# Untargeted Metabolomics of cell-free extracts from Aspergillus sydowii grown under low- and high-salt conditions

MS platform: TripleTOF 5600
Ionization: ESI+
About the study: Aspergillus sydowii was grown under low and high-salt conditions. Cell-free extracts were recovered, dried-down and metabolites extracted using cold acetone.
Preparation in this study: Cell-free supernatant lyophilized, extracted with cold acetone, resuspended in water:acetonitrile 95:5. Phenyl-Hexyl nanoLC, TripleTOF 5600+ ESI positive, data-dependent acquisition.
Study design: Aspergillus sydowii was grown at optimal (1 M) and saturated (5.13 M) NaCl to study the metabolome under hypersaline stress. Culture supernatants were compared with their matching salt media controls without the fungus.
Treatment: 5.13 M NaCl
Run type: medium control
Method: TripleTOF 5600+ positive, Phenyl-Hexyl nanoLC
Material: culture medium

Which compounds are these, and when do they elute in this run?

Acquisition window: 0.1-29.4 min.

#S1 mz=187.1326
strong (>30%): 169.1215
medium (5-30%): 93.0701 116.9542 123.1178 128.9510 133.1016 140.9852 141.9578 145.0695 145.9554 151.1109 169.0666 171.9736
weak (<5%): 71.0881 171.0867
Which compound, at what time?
Ion C10H19O3+, likely [M+H]+ of C10H18O3; structure open. Estimated probability 0.96. Observed at 15.1 min.
Candidates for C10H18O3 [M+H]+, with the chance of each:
  10-oxocapric acid, O=CCCCCCCCCC(=O)O: 0.26
  9-oxo capric acid, CC(=O)CCCCCCCC(=O)O: 0.09
  4-Oxodecanoic acid, CCCCCCC(=O)CCC(=O)O: 0.06
  none of these: 0.59
Peak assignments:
  169.1215 C10H17O2+ (H2O lost)
  151.1109 C10H15O+ (2 H2O lost)
  133.1016 C10H13+ (3 H2O lost)
  123.1178 C9H15+ (CH2O2 + H2O lost)
  93.0701 C7H9+ (C3H10O3 lost)

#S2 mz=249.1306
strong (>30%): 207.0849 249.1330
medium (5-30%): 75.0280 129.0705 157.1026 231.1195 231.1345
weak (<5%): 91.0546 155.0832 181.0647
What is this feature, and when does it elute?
Ion formula probably C15H21OS+. Estimated probability 0.83. Observed at 15.1 min.
Peak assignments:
  249.1330 C15H21OS+ (precursor)
  231.1195 C15H19S+ (H2O lost)
  207.0849 C12H15OS+ (C3H6 lost)
  157.1026 C12H13+ (C3H8OS lost)
  129.0705 C10H9+ (C5H12OS lost)
  91.0546 C7H7+ (C8H14OS lost)
  75.0280 C3H7S+ (C12H14O lost)

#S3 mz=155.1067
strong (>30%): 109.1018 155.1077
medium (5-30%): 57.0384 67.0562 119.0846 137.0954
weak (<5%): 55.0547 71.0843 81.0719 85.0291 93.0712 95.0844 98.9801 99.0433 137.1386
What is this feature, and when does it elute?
Ion C9H15O2+, likely [M+H]+ of C9H14O2; structure open. Estimated probability 0.90. Observed at 15.1 min.
Peak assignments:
  155.1077 C9H15O2+ (precursor)
  137.0954 C9H13O+ (H2O lost)
  119.0846 C9H11+ (2 H2O lost)
  109.1018 C8H13+ (CH2O2 lost)
  99.0433 C5H7O2+ (C4H8 lost)
  95.0844 C7H11+ (C2H4O2 lost)
  93.0712 C7H9+ (C2H6O2 lost)
  85.0291 C4H5O2+ (C5H10 lost)
  71.0843 C5H11+ (C4H4O2 lost)
  55.0547 C4H7+ (C5H8O2 lost)

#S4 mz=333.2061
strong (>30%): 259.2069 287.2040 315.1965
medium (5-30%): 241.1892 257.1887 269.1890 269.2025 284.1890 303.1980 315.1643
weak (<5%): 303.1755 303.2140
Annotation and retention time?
Ion C20H29O4+, likely [M+H]+ of C20H28O4; structure open. Estimated probability 0.98. Observed at 15.2 min.
Peak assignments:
  315.1965 C20H27O3+ (H2O lost)
  303.1980 C19H27O3+ (CH2O lost)
  287.2040 C19H27O2+ (CH2O2 lost)
  269.1890 C19H25O+ (CH2O2 + H2O lost)
  259.2069 C18H27O+ (C2H2O3 lost)
  257.1887 C18H25O+ (C2H4O3 lost)

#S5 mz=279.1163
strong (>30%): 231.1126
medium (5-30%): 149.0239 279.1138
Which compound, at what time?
Ion C14H19N2O2S+, likely [M+H]+ of C14H18N2O2S; structure open. Estimated probability 0.96. Observed at 14.0 min.
Candidates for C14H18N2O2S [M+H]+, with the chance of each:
  3-benzyl-6-(2-methylsulfanylethyl)piperazine-2,5-dione, CSCCC1NC(=O)C(Cc2ccccc2)NC1=O (in silico): 0.20
  none of these: 0.80
Peak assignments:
  279.1138 C14H19N2O2S+ (precursor)
  231.1126 C13H15N2O2+ (CH4S lost)

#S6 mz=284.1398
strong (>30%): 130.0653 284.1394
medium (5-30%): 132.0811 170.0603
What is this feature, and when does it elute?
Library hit: cyclo(L-Trp-L-Pro); C16H17N3O2; [M+H]+; O=C1NC(Cc2c[nH]c3ccccc23)C(=O)N2CCCC12. Belongs to Carboxylic acids and derivatives. Observed at 13.9 min.
Peak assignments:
  284.1394 C16H18N3O2+ (precursor)
  170.0603 C11H8NO+ (C5H10N2O lost)
  132.0811 C9H10N+ from *Cc1c[nH]c2ccccc12
  130.0653 C9H8N+ indolylmethyl (quinolinium)

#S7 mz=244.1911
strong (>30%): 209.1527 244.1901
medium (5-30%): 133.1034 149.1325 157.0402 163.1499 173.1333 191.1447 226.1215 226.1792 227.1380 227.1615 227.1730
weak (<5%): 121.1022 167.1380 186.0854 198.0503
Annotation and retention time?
The ion is C13H26NO3+. Estimated probability 0.97. Observed at 15.0 min.
Peak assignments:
  244.1901 C13H26NO3+ (precursor)
  226.1792 C13H24NO2+ (H2O lost)
  209.1527 C13H21O2+ (H2O + NH3 lost)
  191.1447 C13H19O+ (2 H2O + NH3 lost)
  173.1333 C13H17+ (H9NO3 lost)
  163.1499 C12H19+ (CH7NO3 lost)
  149.1325 C11H17+ (C2H9NO3 lost)
  121.1022 C9H13+ (C4H13NO3 lost)

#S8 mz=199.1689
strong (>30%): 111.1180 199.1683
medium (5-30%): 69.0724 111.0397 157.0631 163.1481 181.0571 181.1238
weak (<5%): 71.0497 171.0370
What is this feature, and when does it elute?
The ion is C12H23O2+. Estimated probability 0.92. Observed at 15.1 min.
Peak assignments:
  199.1683 C12H23O2+ (precursor)
  163.1481 C12H19+ (2 H2O lost)
  111.1180 C8H15+ (C4H8O2 lost)
  71.0497 C4H7O+ (C8H16O lost)

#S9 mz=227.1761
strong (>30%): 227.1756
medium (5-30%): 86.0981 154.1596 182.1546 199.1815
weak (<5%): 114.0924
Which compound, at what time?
Ion C12H23N2O2+, likely [M+H]+ of C12H22N2O2; structure open. Class: Carboxylic acids and derivatives. Estimated probability 0.99. Observed at 14.3 min.
Candidates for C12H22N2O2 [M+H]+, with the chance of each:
  Cyclo(L-leucyl-leucyl), CC(C)CC1NC(=O)C(CC(C)C)NC1=O: 0.28
  Cyclo-(Leu-Ile), CCC(C)C1N=C(O)C(CC(C)C)N=C1O: 0.14
  cyclo(L-isoleucyl-isoleucyl), CCC(C)C1NC(=O)C(C(C)CC)NC1=O: 0.07
  none of these: 0.51
Peak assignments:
  227.1756 C12H23N2O2+ (precursor)
  199.1815 C11H23N2O+ (CO lost)
  182.1546 C11H20NO+ (CH3NO lost)
  154.1596 C10H20N+ (C2H3NO2 lost)
  114.0924 C6H12NO+ (C6H11NO lost)
  86.0981 C5H12N+ (C7H11NO2 lost)

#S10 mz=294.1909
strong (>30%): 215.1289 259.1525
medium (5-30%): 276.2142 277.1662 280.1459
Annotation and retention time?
Ion C13H28NO6+, likely [M+NH4]+ of C13H24O6; structure open. Estimated probability 0.96. Observed at 14.5 min.
Candidates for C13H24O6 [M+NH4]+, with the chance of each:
  bis(2-hydroxyethyl) nonanedioate, O=C(CCCCCCCC(=O)OCCO)OCCO: 0.43
  9-[2-(2-hydroxyethoxy)ethoxy]-9-oxononanoic acid, O=C(O)CCCCCCCC(=O)OCCOCCO: 0.18
  bis(2-hydroxyethyl) 2,2-di(propan-2-yl)propanedioate, CC(C)C(C(=O)OCCO)(C(=O)OCCO)C(C)C: 0.07
  none of these: 0.32
Peak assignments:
  277.1662 C13H25O6+ (NH3 lost)
  259.1525 C13H23O5+ (H2O + NH3 lost)
  215.1289 C11H19O4+ (C2H9NO2 lost)

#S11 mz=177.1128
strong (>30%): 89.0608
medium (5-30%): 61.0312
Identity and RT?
The ion is C8H17O4+. Estimated probability 1.00. Observed at 13.7 min.
Peak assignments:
  89.0608 C4H9O2+ (C4H8O2 lost)

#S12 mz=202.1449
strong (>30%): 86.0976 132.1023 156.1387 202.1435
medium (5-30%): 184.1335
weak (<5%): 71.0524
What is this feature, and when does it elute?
Ion C10H20NO3+, likely [M+H]+ of C10H19NO3; structure open. Estimated probability 0.84. Observed at 14.2 min.
Candidates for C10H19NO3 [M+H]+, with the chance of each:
  3-methyl-2-(2-methylpropanoylamino)pentanoic acid, CCC(C)C(NC(=O)C(C)C)C(=O)O: 0.06
  C4:0 N-Acyl Leucine, CCCC(=O)NC(CC(C)C)C(=O)O: 0.04
  none of these: 0.90
Peak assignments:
  202.1435 C10H20NO3+ (precursor)
  184.1335 C10H18NO2+ (H2O lost)
  156.1387 C9H18NO+ (CH2O2 lost)
  132.1023 C6H14NO2+ (C4H6O lost)
  86.0976 C5H12N+ (C5H8O3 lost)

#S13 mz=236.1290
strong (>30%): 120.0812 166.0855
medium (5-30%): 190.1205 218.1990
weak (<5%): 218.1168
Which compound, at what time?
Ion formula probably C13H18NO3+. Class: Carboxylic acids and derivatives. Estimated probability 0.81. Observed at 15.0 min.
Candidates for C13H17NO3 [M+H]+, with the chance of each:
  2-(2-methylpropanoylamino)-3-phenylpropanoic acid, CC(C)C(=O)NC(Cc1ccccc1)C(=O)O: 0.29
  Phe-C4:0, CCCC(=O)NC(Cc1ccccc1)C(=O)O: 0.16
  none of these: 0.55
Peak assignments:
  218.1168 C13H16NO2+ (H2O lost)
  166.0855 C9H12NO2+ (C4H6O lost)
  120.0812 C8H10N+ (C5H8O3 lost)

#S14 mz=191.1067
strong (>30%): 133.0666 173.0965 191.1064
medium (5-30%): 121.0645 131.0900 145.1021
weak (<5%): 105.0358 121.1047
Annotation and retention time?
The ion is C12H15O2+. Estimated probability 1.00. Observed at 14.5 min.
Peak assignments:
  191.1064 C12H15O2+ (precursor)
  173.0965 C12H13O+ (H2O lost)
  145.1021 C11H13+ (CH2O2 lost)
  133.0666 C9H9O+ (C3H6O lost)
  121.0645 C8H9O+ (C4H6O lost)

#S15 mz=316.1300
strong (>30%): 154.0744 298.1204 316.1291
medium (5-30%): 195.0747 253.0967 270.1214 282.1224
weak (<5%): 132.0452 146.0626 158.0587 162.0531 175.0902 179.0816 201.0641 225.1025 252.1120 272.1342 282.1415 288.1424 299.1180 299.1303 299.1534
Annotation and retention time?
Ion C16H18N3O4+, likely [M+H]+ of C16H17N3O4; structure open. Estimated probability 0.96. Observed at 13.9 min.
Candidates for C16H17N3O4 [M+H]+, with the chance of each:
  Asperochramide D, O=C1NC(CC2(O)C(=O)Nc3ccccc32)C(=O)N2CCCC12: 0.11
  none of these: 0.89
Peak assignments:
  316.1291 C16H18N3O4+ (precursor)
  298.1204 C16H16N3O3+ (H2O lost)
  253.0967 C15H13N2O2+ (CH5NO2 lost)
  252.1120 C15H14N3O+ (CH2O2 + H2O lost)
  225.1025 C14H13N2O+ (C2H5NO3 lost)
  179.0816 C9H11N2O2+ (C7H7NO2 lost)
  132.0452 C8H6NO+ (C8H12N2O3 lost)

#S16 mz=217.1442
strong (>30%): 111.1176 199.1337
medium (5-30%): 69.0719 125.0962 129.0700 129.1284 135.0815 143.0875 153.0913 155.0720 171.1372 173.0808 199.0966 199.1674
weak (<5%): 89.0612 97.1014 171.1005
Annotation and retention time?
Ion C11H21O4+, likely [M+H]+ of C11H20O4; structure open. Estimated probability 0.95. Observed at 13.7 min.
Peak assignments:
  199.1337 C11H19O3+ (H2O lost)
  173.0808 C8H13O4+ (C3H8 lost)
  171.1372 C10H19O2+ (CH2O2 lost)
  171.1005 C9H15O3+ (C2H6O lost)
  155.0720 C8H11O3+ (C3H10O lost)
  153.0913 C9H13O2+ (C2H8O2 lost)
  135.0815 C9H11O+ (C2H10O3 lost)
  129.1284 C8H17O+ (C3H4O3 lost)
  129.0700 C10H9+ (CH12O4 lost)
  125.0962 C8H13O+ (C3H8O3 lost)
  111.1176 C8H15+ (C3H6O4 lost)
  97.1014 C7H13+ (C4H8O4 lost)
  89.0612 C4H9O2+ (C7H12O2 lost)

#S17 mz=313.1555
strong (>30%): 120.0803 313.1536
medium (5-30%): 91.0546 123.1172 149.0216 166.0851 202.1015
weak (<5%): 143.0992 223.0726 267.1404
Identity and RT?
Ion C18H21N2O3+, likely [M+H]+ of C18H20N2O3; structure open. Class: Carboxylic acids and derivatives. Estimated probability 0.96. Observed at 13.9 min.
Candidates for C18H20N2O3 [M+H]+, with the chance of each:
  Phe-Phe, NC(Cc1ccccc1)C(=O)NC(Cc1ccccc1)C(=O)O: 0.39
  none of these: 0.61
Peak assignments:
  313.1536 C18H21N2O3+ (precursor)
  166.0851 C9H12NO2+ (C9H9NO lost)
  123.1172 C9H15+ (C9H6N2O3 lost)
  120.0803 C8H10N+ (C10H11NO3 lost)
  91.0546 C7H7+
